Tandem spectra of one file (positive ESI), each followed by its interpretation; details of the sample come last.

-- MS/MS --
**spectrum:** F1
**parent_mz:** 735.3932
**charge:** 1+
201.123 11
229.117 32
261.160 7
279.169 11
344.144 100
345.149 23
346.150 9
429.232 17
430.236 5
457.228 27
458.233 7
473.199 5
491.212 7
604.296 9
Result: Likely formula C35H54N6O11 ([M+H]+, ion C35H55N6O11+). (p = 0.94). RT = 6.9 min

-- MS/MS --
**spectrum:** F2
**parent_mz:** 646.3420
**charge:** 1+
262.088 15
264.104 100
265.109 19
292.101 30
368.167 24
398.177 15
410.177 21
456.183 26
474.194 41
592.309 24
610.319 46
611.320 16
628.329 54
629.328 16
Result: Peaks explained: 628.329 C35H50NO7S+, 610.319 C35H48NO6S+, 264.104 C14H18NO2S+. Likely formula C35H51NO8S ([M+H]+, ion C35H52NO8S+). (p = 0.94). RT = 10.2 min

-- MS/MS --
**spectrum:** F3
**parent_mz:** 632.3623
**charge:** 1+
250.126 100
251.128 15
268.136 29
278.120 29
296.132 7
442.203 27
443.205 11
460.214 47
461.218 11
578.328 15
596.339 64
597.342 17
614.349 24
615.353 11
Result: Main product ions: 596.339 C35H50NO5S+, 460.214 C25H34NO5S+, 250.126 C14H20NOS+. Likely formula C35H53NO7S ([M+H]+, ion C35H54NO7S+). Likely class: Azoles. (p = 0.98). RT = 13.5 min.
Structure candidates for C35H53NO7S [M+H]+, most likely first: Thuggacin A, CC=C(C)C=C(C)C(O)C(C)C(O)C(O)C1CC=CC=CC(O)CC(O)C(C)c2nc(cs2)C=C(CCCCCC)C(=O)O1 (0.06); Thuggacin B, CC=C(C)C=C(C)C(O)C(C)C(O)C1OC(=O)C(CCCCCC)=Cc2csc(n2)C(C)C(O)CC(O)C=CC=CCC1O (0.06); something else (0.88)

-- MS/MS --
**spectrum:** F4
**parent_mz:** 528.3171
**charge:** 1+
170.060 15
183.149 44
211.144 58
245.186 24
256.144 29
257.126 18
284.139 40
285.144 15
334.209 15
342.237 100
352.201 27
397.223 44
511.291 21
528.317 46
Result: Likely formula C28H41N5O5 ([M+H]+, ion C28H42N5O5+). (p = 0.98). RT = 6.2 min.
Structure candidates for C28H41N5O5 [M+H]+, most likely first: CC(C)CC(NC(=O)C(CC(C)C)NC(=O)C1CCCN1C(=O)C(N)Cc1c[nH]c2ccccc12)C(=O)O (in silico) (0.06); CCC(C)C(NC(=O)C(CC(C)C)NC(=O)C1CCCN1C(=O)C(N)Cc1c[nH]c2ccccc12)C(=O)O (in silico) (0.04); CCC(C)C(NC(=O)C1CCCN1C(=O)C(N)Cc1c[nH]c2ccccc12)C(=O)NC(CC(C)C)C(=O)O (in silico) (0.03); something else (0.87)

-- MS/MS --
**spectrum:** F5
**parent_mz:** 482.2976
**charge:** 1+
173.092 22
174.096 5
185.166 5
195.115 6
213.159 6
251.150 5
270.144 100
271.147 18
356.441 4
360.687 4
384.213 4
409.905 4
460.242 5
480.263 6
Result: Peaks explained: 270.144 C12H20N3O4+, 173.092 C7H13N2O3+. Likely formula C23H39N5O6 ([M+H]+, ion C23H40N5O6+). (p = 0.95). RT = 2.9 min

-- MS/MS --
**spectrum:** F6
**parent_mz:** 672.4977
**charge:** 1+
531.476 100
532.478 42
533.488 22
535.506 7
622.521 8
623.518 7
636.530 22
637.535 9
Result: Assigned ions: 535.506 C35H67O3+, 531.476 C35H63O3+. The ion is C37H71NO7P+. (p = 0.98). RT = 19.8 min

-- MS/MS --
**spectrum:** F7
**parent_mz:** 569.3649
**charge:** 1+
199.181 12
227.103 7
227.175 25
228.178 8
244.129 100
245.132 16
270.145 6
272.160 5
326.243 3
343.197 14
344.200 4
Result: Likely formula C27H48N6O7 ([M+H]+, ion C27H49N6O7+). Likely class: Polypeptides. (p = 0.99). RT = 3.9 min

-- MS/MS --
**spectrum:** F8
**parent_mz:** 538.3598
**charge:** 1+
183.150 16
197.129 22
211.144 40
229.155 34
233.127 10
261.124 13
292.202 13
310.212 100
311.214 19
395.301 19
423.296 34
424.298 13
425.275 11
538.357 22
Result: Assigned ions: 423.296 C22H39N4O4+, 395.301 C21H39N4O3+, 310.212 C16H28N3O3+, 229.155 C11H21N2O3+, 211.144 C11H19N2O2+, 197.129 C10H17N2O2+. Likely formula C27H47N5O6 ([M+H]+, ion C27H48N5O6+). (p = 0.96). RT = 5.3 min

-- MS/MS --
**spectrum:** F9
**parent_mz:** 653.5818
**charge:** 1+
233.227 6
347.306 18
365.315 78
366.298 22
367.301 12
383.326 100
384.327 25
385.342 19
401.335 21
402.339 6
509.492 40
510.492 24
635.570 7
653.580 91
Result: Best formula C39H76N2O5 as [M+H]+; not identified further. RT = 18.2 min

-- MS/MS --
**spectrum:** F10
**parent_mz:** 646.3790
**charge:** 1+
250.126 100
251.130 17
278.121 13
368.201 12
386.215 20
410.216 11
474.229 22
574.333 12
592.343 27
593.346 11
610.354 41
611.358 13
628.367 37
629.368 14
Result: Likely formula C36H55NO7S ([M+H]+, ion C36H56NO7S+). (p = 0.94). RT = 12.8 min.
Structure candidates for C36H55NO7S [M+H]+, most likely first: 13-methyl-thuggacin A, CC=C(C)C=C(C)C(O)C(C)C(O)C(O)C1CC=C(C)C=CC(O)CC(O)C(C)c2nc(cs2)C=C(CCCCCC)C(=O)O1 (0.23); something else (0.77)

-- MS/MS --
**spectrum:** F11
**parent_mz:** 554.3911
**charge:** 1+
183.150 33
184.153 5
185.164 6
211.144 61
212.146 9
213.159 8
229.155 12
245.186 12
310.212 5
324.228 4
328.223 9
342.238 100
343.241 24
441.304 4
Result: Likely formula C28H51N5O6 ([M+H]+, ion C28H52N5O6+). (p = 0.99). RT = 6.0 min

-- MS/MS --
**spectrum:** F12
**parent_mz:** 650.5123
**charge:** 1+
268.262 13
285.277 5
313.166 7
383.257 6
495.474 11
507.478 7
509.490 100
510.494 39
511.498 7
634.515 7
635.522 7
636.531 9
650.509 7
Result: Assigned ions: 509.490 C33H65O3+, 507.478 C33H63O3+, 495.474 C32H63O3+, 268.262 C17H34NO+. Likely formula C35H72NO7P ([M+H]+, ion C35H73NO7P+). Likely class: Glycerophospholipids. (p = 0.97). RT = 16.9 min

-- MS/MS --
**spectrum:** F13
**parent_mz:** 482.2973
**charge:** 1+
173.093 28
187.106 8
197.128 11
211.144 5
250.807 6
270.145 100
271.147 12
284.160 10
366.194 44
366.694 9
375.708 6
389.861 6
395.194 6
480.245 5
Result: Fragments: 366.194 C20H24N5O2+, 270.145 C12H20N3O4+. Likely formula C23H39N5O6 ([M+H]+, ion C23H40N5O6+). Likely class: Polypeptides. (p = 0.91). RT = 2.6 min

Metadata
Organism or sample type: Sorangium cellulosum
Instrument: maXis 4G
Preparation in this study: Culture extracts (pools of three biological replicates) and medium blank extracts; LC-MS on maXis 4G qTOF, auto-MS2 versus SPL-MS2 acquisition.
Sample: strain: So ceGT47; extract: culture extract; method: SPL-MS2; medium: H medium
Study: Sorangium cellulosum So ce38 and So ceGT47, various media, auto-MS2 and SPL-MS2
Tags: myxobacteria, Sorangium cellulosum, SPL-MS2
